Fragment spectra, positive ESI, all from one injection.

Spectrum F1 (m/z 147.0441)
{(72.0814 35) (75.0923 4) (79.0548 33) (84.0449 4) (84.0814 3) (89.0392 3) (91.0546 8)(C7H7+ (C2O2 lost)) (93.0704 6) (99.0445 5) (103.0546 100)(C8H7+ (CO2 lost)) (107.0495 65) (112.1123 10) (117.0340 3) (118.0653 6) (119.0495 5)(C8H7O+ (CO lost)) (120.0809 5) (121.0285 9)(C7H5O2+ (C2H2 lost)) (121.0650 5) (122.0194 27) (124.0151 12) (128.0497 14) (129.1387 5) (131.0492 16) (147.0451 6)(precursor)}
Call: The ion is C9H7O2+. Elutes at 5.0 min.

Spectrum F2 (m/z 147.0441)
{(91.0547 20)(C7H7+ (C2O2 lost)) (117.0338 3) (118.0654 6) (119.0493 89)(C8H7O+ (CO lost)) (120.0526 8) (122.0193 3) (147.0440 100)(precursor)}
Call: The ion is C9H7O2+. Elutes at 6.6 min.

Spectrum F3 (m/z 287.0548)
{(81.0341 7)(C5H5O+) (85.0289 3)(C4H5O2+) (86.0970 2) (95.0495 2) (97.0288 2) (98.9756 3) (107.0495 8)(C7H7O+) (127.0390 4) (147.1165 2) (149.0233 35)(C8H5O3+) (153.0182 8)(C7H5O4+) (215.0701 43)(C13H11O3+ (C2O3 lost)) (243.0650 72)(C14H11O4+ (CO2 lost)) (271.0597 27) (285.0746 3) (287.0547 100)(precursor)}
Call: The ion is C15H11O6+. Elutes at 7.5 min.

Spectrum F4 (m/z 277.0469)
{(57.0706 9)(C4H9+) (67.0549 8)(C5H7+) (69.0342 7)(C4H5O+) (69.0705 23)(C5H9+) (79.0548 10)(C6H7+) (81.0705 14)(C6H9+) (91.0547 8)(C7H7+) (93.0703 10)(C7H9+) (95.0859 14)(C7H11+) (97.0289 13)(C5H5O2+) (97.0652 80)(C6H9O+) (105.0339 10)(C7H5O+) (105.0701 9)(C8H9+) (107.0857 11)(C8H11+) (109.1014 10)(C8H13+) (119.0858 11)(C9H11+) (121.1013 9)(C9H13+) (133.1012 12)(C10H13+) (135.1170 7) (145.0285 6)(C9H5O2+) (145.1010 7) (147.0441 14)(C9H7O2+) (147.1167 8) (149.0233 66)(C8H5O3+) (159.1164 7) (161.0236 6)(C9H5O3+) (163.0389 100)(C9H7O3+) (164.0425 9) (173.0235 20) (191.0340 14)(C10H7O4+ (C2H7KO lost)) (215.0701 38) (233.0804 11) (235.1692 46) (236.1727 6) (259.0960 16) (275.2006 18)}
Call: C12H14KO5+; most likely C12H14O5 as [M+K]+. No structure assigned. Elutes at 10.3 min.

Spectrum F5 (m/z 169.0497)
{(81.0340 44)(C5H5O+ (C3H4O3 lost)) (95.0495 3) (97.0288 18)(C5H5O2+ (C3H4O2 lost)) (99.0444 4) (109.0287 100)(C6H5O2+ (C2H4O2 lost)) (110.0318 7) (127.0391 80)(C6H7O3+ (C2H2O lost)) (128.0423 6) (167.1429 3) (169.0495 15)(precursor)}
Call: The ion is C8H9O4+. Elutes at 12.0 min.

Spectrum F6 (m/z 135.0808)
{(57.0706 6) (67.0549 21)(C5H7+ (C4H4O lost)) (69.0706 8)(C5H9+ (C4H2O lost)) (79.0547 27)(C6H7+ (C3H4O lost)) (81.0704 100)(C6H9+ (C3H2O lost)) (91.0547 37)(C7H7+ (C2H4O lost)) (92.0580 4) (93.0703 47)(C7H9+ (C2H2O lost)) (95.0495 4) (95.0860 89) (105.0702 31)(C8H9+ (CH2O lost)) (106.0733 5) (107.0496 6)(C7H7O+ (C2H4 lost)) (107.0858 48)(C8H11+ (CO lost)) (108.0892 4) (109.0651 4) (109.1015 14) (119.0859 6) (121.0887 18) (133.0648 4) (133.1012 53) (135.0806 24)(precursor)}
Call: C9H11O+; most likely C9H10O as [M+H]+. No structure assigned. Elutes at 12.0 min.

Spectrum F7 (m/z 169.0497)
{(81.0341 45)(C5H5O+ (C3H4O3 lost)) (84.9603 9) (89.0715 5) (95.0495 5)(C6H7O+ (C2H2O3 lost)) (97.0289 18)(C5H5O2+ (C3H4O2 lost)) (99.0447 4) (109.0288 100)(C6H5O2+ (C2H4O2 lost)) (110.0318 7) (111.0444 4)(C6H7O2+ (C2H2O2 lost)) (126.0553 6) (127.0391 82)(C6H7O3+ (C2H2O lost)) (128.0425 5) (128.9508 5) (169.0495 16)(precursor)}
Call: The ion is C8H9O4+. Elutes at 12.4 min.

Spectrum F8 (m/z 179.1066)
{(56.9654 15) (67.0549 37)(C5H7+) (69.0705 17)(C5H9+) (79.0547 30)(C6H7+) (81.0341 10)(C5H5O+ (C6H10O lost)) (81.0704 100)(C6H9+ (C5H6O2 lost)) (83.0497 10)(C5H7O+ (C6H8O lost)) (83.0860 15)(C6H11+ (C5H4O2 lost)) (88.0220 20) (91.0546 23)(C7H7+ (C4H8O2 lost)) (93.0703 70)(C7H9+ (C4H6O2 lost)) (95.0495 12)(C6H7O+ (C5H8O lost)) (95.0860 68)(C7H11+ (C4H4O2 lost)) (97.0651 24)(C6H9O+ (C5H6O lost)) (99.0807 22)(C6H11O+ (C5H4O lost)) (105.0702 22)(C8H9+ (C3H6O2 lost)) (107.0858 39)(C8H11+ (C3H4O2 lost)) (109.1014 16)(C8H13+ (C3H2O2 lost)) (119.0857 29)(C9H11+ (C2H4O2 lost)) (121.0651 13)(C8H9O+ (C3H6O lost)) (121.1014 52)(C9H13+ (C2H2O2 lost)) (131.0856 12)(C10H11+ (CH4O2 lost)) (133.1012 42)(C10H13+ (CH2O2 lost)) (135.1168 36)(C10H15+ (CO2 lost)) (145.0283 31) (149.0230 14) (159.1168 28) (161.0592 14) (161.1325 98) (162.1363 10) (163.1118 13) (174.9849 53) (177.0542 11) (177.1274 64) (177.1637 34) (179.1075 18)(precursor)}
Call: The ion is C11H15O2+. Elutes at 13.1 min.

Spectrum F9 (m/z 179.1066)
{(57.0342 18)(C3H5O+) (67.0549 61)(C5H7+) (69.0706 27)(C5H9+) (79.0548 53)(C6H7+) (81.0704 100)(C6H9+ (C5H6O2 lost)) (83.0497 37)(C5H7O+ (C6H8O lost)) (83.0861 28)(C6H11+ (C5H4O2 lost)) (88.0220 18) (91.0546 37)(C7H7+ (C4H8O2 lost)) (93.0703 75)(C7H9+ (C4H6O2 lost)) (95.0496 25)(C6H7O+ (C5H8O lost)) (95.0859 89)(C7H11+ (C4H4O2 lost)) (97.0652 36)(C6H9O+ (C5H6O lost)) (97.1018 17)(C7H13+ (C4H2O2 lost)) (105.0702 36)(C8H9+ (C3H6O2 lost)) (107.0496 14)(C7H7O+ (C4H8O lost)) (107.0858 58)(C8H11+ (C3H4O2 lost)) (109.0651 17)(C7H9O+ (C4H6O lost)) (109.1015 33)(C8H13+ (C3H2O2 lost)) (111.0806 14)(C7H11O+ (C4H4O lost)) (119.0856 50)(C9H11+ (C2H4O2 lost)) (121.1013 74)(C9H13+ (C2H2O2 lost)) (123.0806 19)(C8H11O+ (C3H4O lost)) (133.1012 56)(C10H13+ (CH2O2 lost)) (135.1169 51)(C10H15+ (CO2 lost)) (137.0961 16)(C9H13O+ (C2H2O lost)) (139.0388 16) (149.0234 41) (151.0754 16)(C9H11O2+ (C2H4 lost)) (159.1165 20) (161.0597 33) (161.1324 56) (163.1116 31) (177.1273 68) (177.1635 27) (179.1069 74)(precursor)}
Call: The ion is C11H15O2+. Elutes at 14.9 min.

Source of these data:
Species: Glycine max
Mass spectrometer: Q Exactive
Method: positive ion mode, Q Exactive, MS2
Study: Glycine max (soybean)-MS2
